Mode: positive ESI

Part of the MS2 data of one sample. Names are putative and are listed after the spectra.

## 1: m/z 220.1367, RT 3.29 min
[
m/z 55.0184 (I=108)
m/z 55.0547 (I=1229) <C4H7+ (loss of C6H15NO2S)>
m/z 61.0110 (I=1985) <C2H5S+ (loss of C8H17NO2)>
m/z 67.0545 (I=440) <C5H7+ (loss of C5H15NO2S)>
m/z 69.0338 (I=491) <C4H5O+ (loss of C6H17NOS)>
m/z 69.0703 (I=244)
m/z 73.0286 (I=167)
m/z 79.0544 (I=297)
m/z 81.0700 (I=576) <C6H9+ (loss of C4H13NO2S)>
m/z 83.0856 (I=2195) <C6H11+ (loss of C4H11NO2S)>
m/z 90.9766 (I=2131)
m/z 97.1012 (I=6611) <C7H13+ (loss of C3H9NO2S)>
m/z 107.0854 (I=970) <C8H11+ (loss of C2H11NO2S)>
m/z 115.0574 (I=624) <C6H11S+ (loss of C4H11NO2)>
m/z 125.0961 (I=10000) <C8H13O+ (loss of C2H9NOS)>
m/z 126.0996 (I=394)
m/z 143.1067 (I=2822) <C8H15O2+ (loss of C2H7NS)>
m/z 174.9848 (I=231)
m/z 203.1099 (I=8789) <C10H19O2S+ (loss of NH3)>
m/z 204.1139 (I=467)
m/z 220.1367 (I=247) <C10H22NO2S+ precursor>
]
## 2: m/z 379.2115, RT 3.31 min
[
m/z 97.0648 (I=1340) <C6H9O+>
m/z 105.0698 (I=527) <C8H9+>
m/z 121.0648 (I=10000) <C8H9O+>
m/z 123.0804 (I=1417) <C8H11O+>
m/z 133.1012 (I=537) <C10H13+>
m/z 135.0806 (I=885) <C9H11O+>
m/z 145.1012 (I=927) <C11H13+>
m/z 147.0806 (I=764) <C10H11O+>
m/z 147.1169 (I=1654) <C11H15+>
m/z 155.0852 (I=645) <C12H11+>
m/z 157.1012 (I=1208) <C12H13+>
m/z 163.1116 (I=656) <C11H15O+>
m/z 171.1164 (I=625) <C13H15+>
m/z 173.0964 (I=836) <C12H13O+>
m/z 175.1116 (I=577) <C12H15O+>
m/z 185.0963 (I=560) <C13H13O+ (loss of C8H18O5)>
m/z 203.1073 (I=687) <C13H15O2+ (loss of C8H16O4)>
m/z 265.1572 (I=557)
m/z 267.1742 (I=1478) <C19H23O+ (loss of C2H8O5)>
m/z 268.1818 (I=1298) <C19H24O+•>
m/z 269.1898 (I=790) <C19H25O+ (loss of C2H6O5)>
m/z 279.1736 (I=1838) <C20H23O+ (loss of CH8O5)>
m/z 297.1839 (I=1597) <C20H25O2+ (loss of CH6O4)>
m/z 307.1690 (I=2314) <C21H23O2+ (loss of H8O4)>
m/z 325.1798 (I=2571) <C21H25O3+ (loss of 3 H2O)>
m/z 343.1909 (I=3154) <C21H27O4+ (loss of 2 H2O)>
m/z 361.2008 (I=675) <C21H29O5+ (loss of H2O)>
m/z 379.2116 (I=8745) <C21H31O6+ precursor>
]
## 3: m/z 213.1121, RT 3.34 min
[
m/z 83.0218 (I=173)
m/z 84.9598 (I=166)
m/z 88.0757 (I=871)
m/z 88.9526 (I=124)
m/z 93.0700 (I=130)
m/z 95.0854 (I=190)
m/z 107.0856 (I=354)
m/z 109.0648 (I=10000) <C7H9O+ (loss of C4H8O3)>
m/z 110.0682 (I=337)
m/z 119.0854 (I=124)
m/z 121.0649 (I=174)
m/z 121.1013 (I=189)
m/z 123.0804 (I=113)
m/z 135.0803 (I=4214) <C9H11O+ (loss of C2H6O3)>
m/z 135.1168 (I=481) <C10H15+ (loss of CH2O4)>
m/z 136.0838 (I=149)
m/z 149.0961 (I=2930) <C10H13O+ (loss of CH2O2 + H2O)>
m/z 149.9404 (I=173)
m/z 151.0755 (I=366)
m/z 153.0909 (I=1376) <C9H13O2+ (loss of C2H4O2)>
m/z 153.1279 (I=106)
m/z 159.1165 (I=122)
m/z 167.1066 (I=103)
m/z 169.0860 (I=1799) <C9H13O3+ (loss of C2H4O)>
m/z 177.0917 (I=126)
m/z 195.1014 (I=2917) <C11H15O3+ (loss of H2O)>
m/z 196.1045 (I=156)
m/z 213.1118 (I=541) <C11H17O4+ precursor>
]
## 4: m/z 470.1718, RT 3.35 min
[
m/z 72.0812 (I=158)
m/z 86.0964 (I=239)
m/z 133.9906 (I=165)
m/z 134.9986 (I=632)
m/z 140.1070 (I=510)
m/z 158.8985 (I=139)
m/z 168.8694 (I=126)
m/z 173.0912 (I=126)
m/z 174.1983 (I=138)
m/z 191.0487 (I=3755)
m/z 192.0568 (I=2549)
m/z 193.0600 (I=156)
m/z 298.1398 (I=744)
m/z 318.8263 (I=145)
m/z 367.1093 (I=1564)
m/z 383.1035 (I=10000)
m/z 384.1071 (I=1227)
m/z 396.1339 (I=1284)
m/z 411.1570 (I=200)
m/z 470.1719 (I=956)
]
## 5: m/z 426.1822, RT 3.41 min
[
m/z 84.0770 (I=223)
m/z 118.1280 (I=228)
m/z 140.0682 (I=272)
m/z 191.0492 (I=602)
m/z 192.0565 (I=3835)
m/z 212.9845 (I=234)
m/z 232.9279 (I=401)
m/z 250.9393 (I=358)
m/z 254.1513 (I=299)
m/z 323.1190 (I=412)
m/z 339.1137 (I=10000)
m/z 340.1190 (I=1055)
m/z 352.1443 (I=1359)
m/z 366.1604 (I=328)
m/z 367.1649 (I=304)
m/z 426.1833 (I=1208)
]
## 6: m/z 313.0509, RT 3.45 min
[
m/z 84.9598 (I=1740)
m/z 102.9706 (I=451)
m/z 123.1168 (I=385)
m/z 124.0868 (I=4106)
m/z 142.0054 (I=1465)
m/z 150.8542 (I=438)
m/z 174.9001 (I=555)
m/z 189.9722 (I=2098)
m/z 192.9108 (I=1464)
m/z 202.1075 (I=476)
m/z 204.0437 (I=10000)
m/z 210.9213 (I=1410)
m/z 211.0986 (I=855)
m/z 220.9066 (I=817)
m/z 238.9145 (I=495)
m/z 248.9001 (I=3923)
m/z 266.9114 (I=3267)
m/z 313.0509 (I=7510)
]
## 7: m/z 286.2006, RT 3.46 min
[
m/z 58.0655 (I=143)
m/z 60.0812 (I=1050) <C3H10N+>
m/z 85.0285 (I=10000) <C4H5O2+>
m/z 95.0857 (I=180)
m/z 97.1013 (I=196)
m/z 102.9698 (I=177)
m/z 125.0960 (I=949) <C8H13O+ (loss of C7H15NO3)>
m/z 144.1021 (I=226)
m/z 227.1280 (I=1267) <C12H19O4+ (loss of C3H9N)>
m/z 240.9104 (I=696)
m/z 280.9359 (I=195)
m/z 286.2014 (I=3455) <C15H28NO4+ precursor>
]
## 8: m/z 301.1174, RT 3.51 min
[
m/z 68.0270 (I=112)
m/z 89.0597 (I=190)
m/z 89.9608 (I=118)
m/z 135.0260 (I=138)
m/z 151.9775 (I=167)
m/z 162.9686 (I=256)
m/z 210.0921 (I=475) <C14H12NO+ (loss of C2H5NO3)>
m/z 222.9442 (I=153)
m/z 227.0605 (I=170)
m/z 227.0823 (I=794) <C13H11N2O2+ (loss of C3H6O2)>
m/z 227.1179 (I=1440) <C14H15N2O+ (loss of C2H2O3)>
m/z 232.9285 (I=180)
m/z 240.0895 (I=931)
m/z 241.0978 (I=550) <C14H13N2O2+ (loss of C2H4O2)>
m/z 255.1126 (I=10000) <C15H15N2O2+ (loss of CH2O2)>
m/z 256.1168 (I=651)
m/z 266.0827 (I=230)
m/z 268.0854 (I=238)
m/z 279.1236 (I=146)
m/z 283.1083 (I=737) <C16H15N2O3+ (loss of H2O)>
m/z 301.1183 (I=1379) <C16H17N2O4+ precursor>
]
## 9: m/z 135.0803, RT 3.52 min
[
m/z 56.9652 (I=215)
m/z 64.9890 (I=104)
m/z 71.0294 (I=482)
m/z 78.1064 (I=107)
m/z 79.0543 (I=215)
m/z 80.0343 (I=123)
m/z 84.9599 (I=1138)
m/z 91.0229 (I=121)
m/z 91.0543 (I=635) <C7H7+ (loss of C2H4O)>
m/z 95.0490 (I=141)
m/z 96.1305 (I=123)
m/z 102.9697 (I=148)
m/z 107.0491 (I=10000) <C7H7O+ (loss of C2H4)>
m/z 107.0856 (I=241)
m/z 108.0527 (I=237)
m/z 116.9901 (I=115)
m/z 126.9551 (I=168)
m/z 135.0804 (I=1771) <C9H11O+ precursor>
]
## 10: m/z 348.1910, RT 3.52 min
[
m/z 105.0701 (I=3093) <C8H9+>
m/z 119.0494 (I=589) <C8H7O+>
m/z 149.1657 (I=526)
m/z 170.0957 (I=2030) <C12H12N+ (loss of C6H14N2O4)>
m/z 170.7988 (I=811)
m/z 213.1012 (I=1024) <C13H13N2O+ (loss of C5H13NO3)>
m/z 238.1350 (I=668)
m/z 284.1389 (I=6309) <C16H18N3O2+ (loss of C2H8O2)>
m/z 316.1654 (I=10000) <C17H22N3O3+ (loss of CH4O)>
m/z 317.1674 (I=1085)
m/z 348.1953 (I=871) <C18H26N3O4+ precursor>
]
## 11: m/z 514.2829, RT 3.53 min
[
m/z 81.0698 (I=486) <C6H9+>
m/z 85.0650 (I=411) <C5H9O+>
m/z 90.9960 (I=304)
m/z 95.0861 (I=374)
m/z 126.0219 (I=10000) <C2H8NO3S+>
m/z 142.0597 (I=320)
m/z 151.1487 (I=266)
m/z 159.1168 (I=547) <C12H15+>
m/z 168.8356 (I=303)
m/z 171.1169 (I=312)
m/z 173.1332 (I=398)
m/z 208.0638 (I=547) <C7H14NO4S+>
m/z 244.0887 (I=312)
m/z 304.9413 (I=390)
m/z 317.2273 (I=476) <C24H29+ (loss of C2H15NO7S)>
m/z 335.2389 (I=2190) <C21H35OS+ (loss of C5H9NO6)>
m/z 353.2486 (I=3113) <C24H33O2+ (loss of C2H11NO5S)>
m/z 371.2572 (I=1737) <C24H35O3+ (loss of C2H9NO4S)>
m/z 460.2503 (I=1250) <C26H38NO4S+ (loss of 3 H2O)>
m/z 478.2629 (I=1759) <C26H40NO5S+ (loss of 2 H2O)>
m/z 496.2713 (I=1259) <C26H42NO6S+ (loss of H2O)>
]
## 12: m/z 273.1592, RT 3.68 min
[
m/z 70.0654 (I=7368) <C4H8N+>
m/z 71.0687 (I=133)
m/z 95.0490 (I=130)
m/z 113.9636 (I=157)
m/z 116.0706 (I=4436) <C5H10NO2+ (loss of C11H11N)>
m/z 117.0738 (I=119)
m/z 143.0725 (I=145)
m/z 158.0965 (I=10000) <C11H12N+ (loss of C5H9NO2)>
m/z 159.1000 (I=484)
m/z 164.9997 (I=1376)
m/z 196.9893 (I=197)
m/z 210.1277 (I=2499) <C15H16N+ (loss of CH5NO2)>
m/z 211.1311 (I=178)
m/z 214.9991 (I=159)
m/z 227.0009 (I=280)
m/z 232.0053 (I=599)
m/z 232.9281 (I=282)
m/z 237.1374 (I=283)
m/z 238.1226 (I=615) <C16H16NO+ (loss of H2O + NH3)>
m/z 250.0161 (I=794)
m/z 250.9386 (I=204)
m/z 255.1500 (I=268)
m/z 256.1331 (I=211)
m/z 273.1593 (I=4292) <C16H21N2O2+ precursor>
]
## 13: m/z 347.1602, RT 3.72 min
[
m/z 73.0287 (I=256)
m/z 101.0233 (I=1104) <C4H5O3+>
m/z 146.0968 (I=272)
m/z 174.0911 (I=277)
m/z 187.1232 (I=132)
m/z 215.1180 (I=10000) <C13H15N2O+ (loss of C5H8O4)>
m/z 216.1211 (I=779)
m/z 269.1276 (I=612) <C16H17N2O2+ (loss of C2H6O3)>
m/z 301.1553 (I=548) <C17H21N2O3+ (loss of CH2O2)>
m/z 315.1326 (I=1237) <C17H19N2O4+ (loss of CH4O)>
m/z 329.1505 (I=112)
m/z 347.1595 (I=2725) <C18H23N2O5+ precursor>
]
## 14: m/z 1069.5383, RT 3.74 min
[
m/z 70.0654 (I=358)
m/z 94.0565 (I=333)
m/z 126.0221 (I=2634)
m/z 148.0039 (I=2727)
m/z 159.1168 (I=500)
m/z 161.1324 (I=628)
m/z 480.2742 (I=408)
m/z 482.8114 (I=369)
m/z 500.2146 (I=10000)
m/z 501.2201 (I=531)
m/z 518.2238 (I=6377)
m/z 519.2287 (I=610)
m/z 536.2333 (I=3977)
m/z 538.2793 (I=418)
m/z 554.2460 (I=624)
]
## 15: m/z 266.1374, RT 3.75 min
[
m/z 69.0338 (I=275) <C4H5O+ (loss of C10H15NO3)>
m/z 69.0701 (I=2198) <C5H9+ (loss of C9H11NO4)>
m/z 70.0734 (I=243)
m/z 174.0564 (I=217)
m/z 202.1229 (I=1599) <C13H16NO+ (loss of CH2O2 + H2O)>
m/z 203.1251 (I=298)
m/z 206.0814 (I=872) <C11H12NO3+ (loss of C3H8O)>
m/z 206.1171 (I=249) <C12H16NO2+ (loss of C2H4O2)>
m/z 212.1281 (I=770) <C11H18NO3+ (loss of C3H2O)>
m/z 220.1329 (I=2478) <C13H18NO2+ (loss of CH2O2)>
m/z 221.1370 (I=352)
m/z 248.0923 (I=390)
m/z 248.1282 (I=339) <C14H18NO3+ (loss of H2O)>
m/z 266.1380 (I=10000) <C14H20NO4+ precursor>
]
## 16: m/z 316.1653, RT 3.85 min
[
m/z 64.0444 (I=135)
m/z 72.9485 (I=138)
m/z 84.9601 (I=140)
m/z 87.0552 (I=216) <C3H7N2O+>
m/z 105.0339 (I=275) <C7H5O+>
m/z 105.0699 (I=243) <C8H9+>
m/z 107.0854 (I=166) <C8H11+>
m/z 119.0859 (I=237) <C9H11+ (loss of C8H11N3O3)>
m/z 131.0856 (I=1458) <C10H11+ (loss of C7H11N3O3)>
m/z 138.1515 (I=161)
m/z 146.8969 (I=154)
m/z 149.0599 (I=2283) <C9H9O2+ (loss of C8H13N3O)>
m/z 149.0964 (I=154) <C10H13O+ (loss of C7H9N3O2)>
m/z 152.0818 (I=164) <C7H10N3O+ (loss of C10H12O2)>
m/z 157.1002 (I=167) <C12H13+ (loss of C5H9N3O3)>
m/z 170.0557 (I=183) <C6H8N3O3+ (loss of C11H14)>
m/z 174.1280 (I=1045) <C12H16N+ (loss of C5H6N2O3)>
m/z 232.9283 (I=818)
m/z 250.9380 (I=339)
m/z 270.1591 (I=521) <C16H20N3O+ (loss of CH2O2)>
m/z 316.1654 (I=10000) <C17H22N3O3+ precursor>
]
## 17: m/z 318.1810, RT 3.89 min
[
m/z 69.0704 (I=102)
m/z 87.0552 (I=692) <C3H7N2O+>
m/z 93.0696 (I=123)
m/z 105.0699 (I=672) <C8H9+>
m/z 115.0502 (I=115)
m/z 131.0862 (I=108)
m/z 159.1168 (I=1611) <C12H15+ (loss of C5H9N3O3)>
m/z 176.1433 (I=3887) <C12H18N+ (loss of C5H6N2O3)>
m/z 198.0175 (I=120)
m/z 199.9890 (I=192)
m/z 222.9450 (I=156)
m/z 272.1739 (I=175)
m/z 276.9546 (I=114)
m/z 277.1184 (I=122)
m/z 313.1660 (I=124)
m/z 318.1807 (I=10000) <C17H24N3O3+ precursor>
]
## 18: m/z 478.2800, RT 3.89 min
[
m/z 76.0395 (I=2006) <C2H6NO2+>
m/z 85.0649 (I=1026) <C5H9O+>
m/z 120.0807 (I=1048) <C8H10N+>
m/z 123.0805 (I=829) <C8H11O+>
m/z 126.0218 (I=2104)
m/z 158.0812 (I=1382) <C7H12NO3+>
m/z 159.1167 (I=1118) <C12H15+>
m/z 197.1321 (I=1148) <C15H17+>
m/z 209.1327 (I=1812) <C16H17+>
m/z 211.1482 (I=959) <C16H19+>
m/z 235.1483 (I=1625) <C18H19+>
m/z 239.1429 (I=1053) <C17H19O+>
m/z 247.1479 (I=799) <C19H19+>
m/z 253.1586 (I=854) <C18H21O+>
m/z 303.2087 (I=1749)
m/z 313.1931 (I=1892)
m/z 321.2202 (I=2467) <C23H29O+ (loss of C3H11NO6)>
m/z 331.2051 (I=5205) <C24H27O+ (loss of C2H13NO6)>
m/z 335.2363 (I=1644) <C24H31O+ (loss of C2H9NO6)>
m/z 339.2324 (I=1207) <C23H31O2+ (loss of C3H9NO5)>
m/z 349.2165 (I=10000) <C24H29O2+ (loss of C2H11NO5)>
m/z 350.2183 (I=1037)
m/z 353.2479 (I=1170) <C24H33O2+ (loss of C2H7NO5)>
m/z 367.2265 (I=5083) <C24H31O3+ (loss of C2H9NO4)>
m/z 385.2381 (I=1133) <C24H33O4+ (loss of C2H7NO3)>
m/z 424.2478 (I=2130) <C26H34NO4+ (loss of 3 H2O)>
m/z 442.2587 (I=4783) <C26H36NO5+ (loss of 2 H2O)>
m/z 460.2578 (I=927)
]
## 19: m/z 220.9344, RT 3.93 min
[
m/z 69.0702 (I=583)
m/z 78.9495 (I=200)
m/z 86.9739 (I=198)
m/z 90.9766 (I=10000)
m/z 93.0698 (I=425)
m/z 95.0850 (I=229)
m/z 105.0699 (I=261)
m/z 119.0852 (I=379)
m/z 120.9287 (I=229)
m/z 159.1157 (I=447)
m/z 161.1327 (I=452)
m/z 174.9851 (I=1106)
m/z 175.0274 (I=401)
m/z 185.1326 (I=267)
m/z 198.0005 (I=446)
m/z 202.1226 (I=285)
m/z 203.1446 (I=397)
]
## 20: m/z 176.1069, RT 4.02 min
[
m/z 55.9348 (I=275)
m/z 84.9600 (I=143)
m/z 97.0075 (I=158)
m/z 106.0651 (I=394)
m/z 106.9918 (I=450)
m/z 118.0650 (I=1249) <C8H8N+ (loss of C3H6O)>
m/z 118.0861 (I=321)
m/z 120.0442 (I=144)
m/z 125.0022 (I=1163)
m/z 128.9507 (I=786)
m/z 130.0657 (I=232)
m/z 131.0856 (I=599) <C10H11+ (loss of CH3NO)>
m/z 132.0365 (I=374)
m/z 134.0596 (I=381)
m/z 135.9451 (I=351)
m/z 143.0728 (I=284)
m/z 144.0444 (I=116)
m/z 146.0964 (I=136)
m/z 146.9612 (I=531)
m/z 147.0683 (I=114)
m/z 148.1119 (I=332)
m/z 153.0138 (I=112)
m/z 153.9563 (I=296)
m/z 158.0024 (I=111)
m/z 158.0964 (I=10000) <C11H12N+ (loss of H2O)>
m/z 159.0802 (I=322)
m/z 159.0995 (I=567)
m/z 176.1069 (I=5640) <C11H14NO+ precursor>
]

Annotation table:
1 (220.1367): Ion formula C10H22NO2S+; adduct and structure open.
2 (379.2115): C21H31O6+; most likely C21H30O6 as [M+H]+. No structure assigned.
Ranked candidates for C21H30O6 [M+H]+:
- CC12CCC(=O)C=C1CCC1C2C(O)CC2(C)C1CCC2(O)C(=O)C(O)O (15%)
- 18-hydroxycortisol, CC12CCC(=O)C=C1CCC1C2C(O)CC2(CO)C1CCC2(O)C(=O)CO (8%)
- CC12CCC(=O)C=C1CC(O)C1C2C(O)CC2(C)C1CCC2(O)C(=O)CO (5%)
- CC12CCC(=O)C=C1CCC1C2C(O)CC23COC(O)(CO)C2(O)CCC13 (5%)
- CC12CCC(=O)C=C1CCC1C2C(O)CC2(C)C(O)(C(=O)CO)CCC12O (4%)
- none of these (63%)
3 (213.1121): Ion formula C11H17O4+; adduct and structure open.
4 (470.1718): Unknown.
5 (426.1822): No confident match or formula.
6 (313.0509): No annotation.
7 (286.2006): Ion formula C15H28NO4+; adduct and structure open.
8 (301.1174): Ion formula C16H17N2O4+; adduct and structure open.
9 (135.0803): Ion formula C9H11O+; adduct and structure open.
10 (348.1910): C18H26N3O4+; most likely C18H25N3O4 as [M+H]+. No structure assigned.
11 (514.2829): C26H44NO7S+; most likely C26H43NO7S as [M+H]+. No structure assigned.
Ranked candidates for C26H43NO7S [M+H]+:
- CC(CCC(=O)NCCS(=O)(=O)O)C1CCC2C3C(=O)C(O)C4CC(O)CCC4(C)C3CCC12C (in silico) (11%)
- 7-oxo-taurodeoxycholate, CC(CCC(=O)NCCS(=O)(=O)O)C1CCC2C3C(=O)CC4CC(O)CCC4(C)C3CC(O)C12C (6%)
- none of these (83%)
12 (273.1592): Best ion formula, uncertain: C16H21N2O2+.
13 (347.1602): C18H23N2O5+; most likely C18H22N2O5 as [M+H]+. No structure assigned.
14 (1069.5383): Not annotated.
15 (266.1374): Best ion formula, uncertain: C14H20NO4+.
16 (316.1653): Best formula C17H21N3O3 as [M+H]+; not identified further.
17 (318.1810): C17H24N3O3+ fits the precursor and fragments; [M+H]+ of C17H23N3O3. Structure not assigned.
18 (478.2800): C26H40NO7+; most likely C26H39NO7 as [M+H]+. No structure assigned.
19 (220.9344): No confident match or formula.
20 (176.1069): Ion formula C11H14NO+; adduct and structure open.
